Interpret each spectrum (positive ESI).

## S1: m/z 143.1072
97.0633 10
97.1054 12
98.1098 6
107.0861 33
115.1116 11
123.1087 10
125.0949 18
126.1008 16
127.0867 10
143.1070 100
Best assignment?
Composition C8H15O2+; not identified further. Confidence 1.00. Retention 1.3 min.
Chance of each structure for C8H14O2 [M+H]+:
- 14% CCCC1CCCC(=O)O1
- 5% gamma-Octanolactone, CCCCC1CCC(=O)O1
- 4% Octane-2,3-dione, CCCCCC(=O)C(C)=O
- 77% other
Fragment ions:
- m/z 97.0633 C6H9O+ (loss of C2H6O)
- m/z 107.0861 C8H11+ (loss of 2 H2O)
- m/z 115.1116 C7H15O+ (loss of CO)
- m/z 125.0949 C8H13O+ (loss of H2O)
- m/z 143.1070 C8H15O2+ (precursor)

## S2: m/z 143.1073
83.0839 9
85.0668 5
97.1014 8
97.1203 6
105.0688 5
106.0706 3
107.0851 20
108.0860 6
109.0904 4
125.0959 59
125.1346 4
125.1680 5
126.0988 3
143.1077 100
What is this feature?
Ion C8H15O2+, likely [M+H]+ of C8H14O2; structure open. Class: Lactones. Confidence 0.94. Retention 1.4 min.
Chance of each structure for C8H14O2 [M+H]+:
- 24% CCCC1CCCC(=O)O1
- 12% gamma-Octanolactone, CCCCC1CCC(=O)O1
- 64% other
Fragment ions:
- m/z 83.0839 C6H11+ (loss of C2H4O2)
- m/z 97.1014 C7H13+ (loss of CH2O2)
- m/z 107.0851 C8H11+ (loss of 2 H2O)
- m/z 125.0959 C8H13O+ (loss of H2O)
- m/z 143.1077 C8H15O2+ (precursor)

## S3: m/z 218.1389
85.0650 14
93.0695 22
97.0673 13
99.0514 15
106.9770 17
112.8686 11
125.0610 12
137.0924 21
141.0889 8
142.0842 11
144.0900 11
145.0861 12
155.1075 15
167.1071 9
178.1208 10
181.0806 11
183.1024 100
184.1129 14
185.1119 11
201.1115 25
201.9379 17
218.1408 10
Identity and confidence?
Composition C10H20NO4+; not identified further. Confidence 0.98. Retention 1.9 min.
Fragment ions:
- m/z 85.0650 C5H9O+
- m/z 93.0695 C7H9+
- m/z 125.0610 C7H9O2+ (loss of C3H11NO2)
- m/z 145.0861 C7H13O3+ (loss of C3H7NO)
- m/z 155.1075 C9H15O2+ (loss of CH5NO2)
- m/z 183.1024 C10H15O3+ (loss of H2O + NH3)
- m/z 201.1115 C10H17O4+ (loss of NH3)
- m/z 218.1408 C10H20NO4+ (precursor)

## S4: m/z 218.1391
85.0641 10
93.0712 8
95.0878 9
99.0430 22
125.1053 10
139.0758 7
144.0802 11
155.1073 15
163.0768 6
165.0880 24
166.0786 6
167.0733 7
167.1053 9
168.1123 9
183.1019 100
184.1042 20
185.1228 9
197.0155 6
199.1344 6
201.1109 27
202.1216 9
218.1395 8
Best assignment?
Ion C10H20NO4+, likely [M+NH4]+ of C10H16O4; structure open. Confidence 0.91. Retention 1.9 min.
Chance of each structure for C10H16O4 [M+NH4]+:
- 31% 6,9-dioxo-decanoic acid, CC(=O)CCC(=O)CCCCC(=O)O
- 5% 2-[1-(carboxymethyl)cyclohexyl]acetic acid, O=C(O)CC1(CC(=O)O)CCCCC1
- 64% other
Fragment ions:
- m/z 85.0641 C5H9O+
- m/z 93.0712 C7H9+
- m/z 99.0430 C5H7O2+
- m/z 139.0758 C8H11O2+ (loss of C2H9NO2)
- m/z 155.1073 C9H15O2+ (loss of CH5NO2)
- m/z 183.1019 C10H15O3+ (loss of H2O + NH3)
- m/z 201.1109 C10H17O4+ (loss of NH3)
- m/z 218.1395 C10H20NO4+ (precursor)

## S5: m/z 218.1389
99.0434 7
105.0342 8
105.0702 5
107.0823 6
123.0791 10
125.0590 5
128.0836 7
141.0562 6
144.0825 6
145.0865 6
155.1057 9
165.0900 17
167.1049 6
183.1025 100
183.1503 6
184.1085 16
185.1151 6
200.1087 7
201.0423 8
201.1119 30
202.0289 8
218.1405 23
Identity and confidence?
Ion C10H20NO4+, likely [M+NH4]+ of C10H16O4; structure open. Confidence 0.94. Retention 2.0 min.
Chance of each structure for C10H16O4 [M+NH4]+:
- 32% 6,9-dioxo-decanoic acid, CC(=O)CCC(=O)CCCCC(=O)O
- 5% 2-[1-(carboxymethyl)cyclohexyl]acetic acid, O=C(O)CC1(CC(=O)O)CCCCC1
- 63% other
Fragment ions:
- m/z 99.0434 C5H7O2+
- m/z 105.0342 C7H5O+
- m/z 105.0702 C8H9+
- m/z 123.0791 C8H11O+ (loss of C2H9NO3)
- m/z 125.0590 C7H9O2+ (loss of C3H11NO2)
- m/z 141.0562 C7H9O3+ (loss of C3H11NO)
- m/z 145.0865 C7H13O3+ (loss of C3H7NO)
- m/z 155.1057 C9H15O2+ (loss of CH5NO2)
- m/z 165.0900 C10H13O2+ (loss of 2 H2O + NH3)
- m/z 183.1025 C10H15O3+ (loss of H2O + NH3)
- m/z 201.1119 C10H17O4+ (loss of NH3)
- m/z 218.1405 C10H20NO4+ (precursor)

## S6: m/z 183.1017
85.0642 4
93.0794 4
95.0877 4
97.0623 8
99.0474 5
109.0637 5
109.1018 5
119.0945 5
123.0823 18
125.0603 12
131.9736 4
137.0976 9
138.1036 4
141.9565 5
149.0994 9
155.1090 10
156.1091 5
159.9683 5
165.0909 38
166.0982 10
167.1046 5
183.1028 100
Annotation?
Composition C10H15O3+; not identified further. Confidence 0.98. Retention 2.0 min.
Fragment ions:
- m/z 85.0642 C5H9O+ (loss of C5H6O2)
- m/z 109.0637 C7H9O+ (loss of C3H6O2)
- m/z 109.1018 C8H13+ (loss of C2H2O3)
- m/z 123.0823 C8H11O+ (loss of C2H4O2)
- m/z 125.0603 C7H9O2+ (loss of C3H6O)
- m/z 137.0976 C9H13O+ (loss of CH2O2)
- m/z 165.0909 C10H13O2+ (loss of H2O)
- m/z 183.1028 C10H15O3+ (precursor)

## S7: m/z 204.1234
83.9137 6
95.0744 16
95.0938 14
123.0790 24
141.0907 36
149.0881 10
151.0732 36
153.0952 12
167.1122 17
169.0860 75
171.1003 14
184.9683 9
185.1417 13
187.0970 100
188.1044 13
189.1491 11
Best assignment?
Ion C9H18NO4+, likely [M+NH4]+ of C9H14O4; structure open. Confidence 0.93. Retention 2.3 min.
Chance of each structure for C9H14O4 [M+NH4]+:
- 12% 5-(2-Methylpropyl)tetrahydro-2-oxo-3-furancarboxylic acid, CC(C)CC1CC(C(=O)O)C(=O)O1
- 5% 5-Butyltetrahydro-2-oxo-3-furancarboxylic acid, CCCCC1CC(C(=O)O)C(=O)O1
- 3% 3-(Carboxymethyl)-2,2-dimethylcyclobutanecarboxylic acid, CC1(C)C(CC(=O)O)CC1C(=O)O
- 3% 4-butyl-5-oxooxolane-2-carboxylic acid, CCCCC1CC(C(=O)O)OC1=O
- 77% other
Fragment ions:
- m/z 123.0790 C8H11O+ (loss of CH7NO3)
- m/z 141.0907 C8H13O2+ (loss of CH5NO2)
- m/z 169.0860 C9H13O3+ (loss of H2O + NH3)
- m/z 187.0970 C9H15O4+ (loss of NH3)

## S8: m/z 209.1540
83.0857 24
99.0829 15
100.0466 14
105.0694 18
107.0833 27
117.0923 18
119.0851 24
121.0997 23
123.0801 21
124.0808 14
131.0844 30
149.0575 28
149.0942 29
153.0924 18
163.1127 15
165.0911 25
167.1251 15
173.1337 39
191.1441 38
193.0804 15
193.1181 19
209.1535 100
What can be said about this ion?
Composition C13H21O2+; not identified further. Confidence 0.99. Retention 2.5 min.
Chance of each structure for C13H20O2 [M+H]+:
- 10% CC(=O)C=CC12OC1(C)CCCC2(C)C
- 6% 2,5,5,8a-tetramethyl-2,3,4,4a-tetrahydrochromen-8-one, CC1CCC2C(C)(C)C=CC(=O)C2(C)O1
- 84% other
Fragment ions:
- m/z 83.0857 C6H11+
- m/z 105.0694 C8H9+
- m/z 117.0923 C6H13O2+ (loss of C7H8)
- m/z 119.0851 C9H11+ (loss of C4H10O2)
- m/z 121.0997 C9H13+ (loss of C4H8O2)
- m/z 123.0801 C8H11O+ (loss of C5H10O)
- m/z 131.0844 C10H11+ (loss of C3H10O2)
- m/z 153.0924 C9H13O2+ (loss of C4H8)
- m/z 163.1127 C11H15O+ (loss of C2H6O)
- m/z 165.0911 C10H13O2+ (loss of C3H8)
- m/z 173.1337 C13H17+ (loss of 2 H2O)
- m/z 191.1441 C13H19O+ (loss of H2O)
- m/z 209.1535 C13H21O2+ (precursor)

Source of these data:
MS platform: maXis
Study design: Healthy volunteers wore silver-threaded (X-Static) and non-silver T-shirts in alternating phases over about 11 weeks. Skin swabs from armpits, chest and back, plus shirt swabs, were profiled by LC-MS/MS to see how silver clothing changes skin chemistry and microbiome.
Run type: blank
Method: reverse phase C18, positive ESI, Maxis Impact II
Dataset: Lululemon clothes study
Accession: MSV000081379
